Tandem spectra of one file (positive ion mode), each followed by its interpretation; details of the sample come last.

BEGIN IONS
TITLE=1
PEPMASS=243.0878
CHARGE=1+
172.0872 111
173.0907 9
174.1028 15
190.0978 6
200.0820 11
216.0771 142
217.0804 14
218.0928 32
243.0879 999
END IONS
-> Level 2: lumichrome | C12H10N4O2 | [M+H]+ | O=c1[nH]c(=O)c2nc3cc(C)c(C)cc3nc2[nH]1 Isomers are not excluded. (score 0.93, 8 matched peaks). Observed at 7.7 min.

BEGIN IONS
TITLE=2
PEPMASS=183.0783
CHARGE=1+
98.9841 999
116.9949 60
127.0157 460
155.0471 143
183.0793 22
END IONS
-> Triethyl phosphate, CCOP(=O)(OCC)OCC; C6H15O4P, [M+H]+. No standard was run. Class: Organic phosphoric acids and derivatives. (p = 0.98). Observed at 7.6 min.
Possible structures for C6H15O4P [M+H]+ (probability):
Triethyl phosphate, CCOP(=O)(OCC)OCC, p=0.98
none of these, p=0.02

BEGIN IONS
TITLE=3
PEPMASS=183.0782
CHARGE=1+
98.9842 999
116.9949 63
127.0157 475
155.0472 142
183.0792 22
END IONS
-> Triethyl phosphate, CCOP(=O)(OCC)OCC; C6H15O4P, [M+H]+. No standard was run. Class: Organic phosphoric acids and derivatives. (p = 0.98). Observed at 7.6 min.
Possible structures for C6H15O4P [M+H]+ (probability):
Triethyl phosphate, CCOP(=O)(OCC)OCC, p=0.98
none of these, p=0.02

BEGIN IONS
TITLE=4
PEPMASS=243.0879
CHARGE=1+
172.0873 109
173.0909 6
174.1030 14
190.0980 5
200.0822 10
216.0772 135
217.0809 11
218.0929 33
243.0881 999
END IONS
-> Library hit: lumichrome; C12H10N4O2; [M+H]+; Cc1cc2nc3[nH]c(=O)[nH]c(=O)c3nc2cc1C. Belongs to Organoheterocyclic compounds / Pteridines and derivatives. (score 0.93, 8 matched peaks). Observed at 7.7 min.

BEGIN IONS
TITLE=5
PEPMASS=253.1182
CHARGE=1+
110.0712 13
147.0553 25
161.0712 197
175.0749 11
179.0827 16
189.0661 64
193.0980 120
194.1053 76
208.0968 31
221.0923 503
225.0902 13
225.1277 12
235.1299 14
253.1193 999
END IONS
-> C12H17N2O4+; most likely C12H16N2O4 as [M+H]+. No structure assigned. (p = 0.96). Observed at 7.9 min.
Possible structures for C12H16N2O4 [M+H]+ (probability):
methyl 3-[5-(3-methoxy-3-oxopropyl)pyrazin-2-yl]propanoate, COC(=O)CCc1cnc(CCC(=O)OC)cn1, p=0.11
none of these, p=0.89

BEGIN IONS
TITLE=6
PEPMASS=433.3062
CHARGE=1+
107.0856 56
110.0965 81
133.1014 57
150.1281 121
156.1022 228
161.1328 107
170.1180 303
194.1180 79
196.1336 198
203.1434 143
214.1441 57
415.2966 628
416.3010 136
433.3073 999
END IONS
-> Composition C25H41N2O4+; not identified further. (p = 0.99). Observed at 7.7 min.

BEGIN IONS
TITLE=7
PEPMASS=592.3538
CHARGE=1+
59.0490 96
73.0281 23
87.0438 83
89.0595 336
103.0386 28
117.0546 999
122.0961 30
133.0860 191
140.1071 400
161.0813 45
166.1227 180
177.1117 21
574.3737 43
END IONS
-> Composition C25H54NO14+; not identified further. Class: Carboxylic acids and derivatives. (p = 0.99). Observed at 8.0 min.

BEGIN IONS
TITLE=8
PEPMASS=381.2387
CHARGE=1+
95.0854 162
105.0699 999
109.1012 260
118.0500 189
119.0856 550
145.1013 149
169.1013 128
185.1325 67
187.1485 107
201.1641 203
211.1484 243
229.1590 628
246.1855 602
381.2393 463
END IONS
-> Best formula C20H32N2O5 as [M+H]+; not identified further. Observed at 7.6 min.

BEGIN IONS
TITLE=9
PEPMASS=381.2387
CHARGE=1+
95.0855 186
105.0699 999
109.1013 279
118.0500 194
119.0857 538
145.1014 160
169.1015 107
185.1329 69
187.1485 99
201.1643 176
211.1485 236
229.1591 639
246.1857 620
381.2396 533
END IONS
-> Level 4: C20H32N2O5 | [M+H]+. Observed at 7.6 min.

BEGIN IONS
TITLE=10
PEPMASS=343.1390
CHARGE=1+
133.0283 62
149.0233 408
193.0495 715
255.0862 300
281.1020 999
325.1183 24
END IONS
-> C16H23O8+; most likely C16H22O8 as [M+H]+. No structure assigned. Class: Benzene and substituted derivatives. (p = 1.00). Observed at 7.8 min.
Possible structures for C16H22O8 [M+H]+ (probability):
bis[2-(2-hydroxyethoxy)ethyl] benzene-1,3-dicarboxylate, O=C(OCCOCCO)c1cccc(C(=O)OCCOCCO)c1, p=0.11
bis[2-(2-hydroxyethoxy)ethyl] benzene-1,4-dicarboxylate, O=C(OCCOCCO)c1ccc(C(=O)OCCOCCO)cc1, p=0.10
none of these, p=0.79

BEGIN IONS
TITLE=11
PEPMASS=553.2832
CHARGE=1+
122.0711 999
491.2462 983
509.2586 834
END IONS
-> C23H46NaO13+; most likely C23H46O13 as [M+Na]+. No structure assigned. This ion alone may not settle the call. (p = 0.90). Observed at 7.7 min.

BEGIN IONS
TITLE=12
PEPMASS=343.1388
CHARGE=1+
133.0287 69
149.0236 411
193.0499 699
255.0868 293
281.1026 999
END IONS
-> C16H23O8+; most likely C16H22O8 as [M+H]+. No structure assigned. Class: Benzene and substituted derivatives. (p = 1.00). Observed at 7.9 min.
Possible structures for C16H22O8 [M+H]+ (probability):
bis[2-(2-hydroxyethoxy)ethyl] benzene-1,3-dicarboxylate, O=C(OCCOCCO)c1cccc(C(=O)OCCOCCO)c1, p=0.11
bis[2-(2-hydroxyethoxy)ethyl] benzene-1,4-dicarboxylate, O=C(OCCOCCO)c1ccc(C(=O)OCCOCCO)cc1, p=0.10
none of these, p=0.79

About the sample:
Source given for the study: environmental samples
Mass spectrometer: Q Exactive
Preparation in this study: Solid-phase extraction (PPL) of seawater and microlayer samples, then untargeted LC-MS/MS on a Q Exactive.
Material: total organic matter
Setting: seaspray mesocosm
Extract: solid-phase extraction (PPL)
Study: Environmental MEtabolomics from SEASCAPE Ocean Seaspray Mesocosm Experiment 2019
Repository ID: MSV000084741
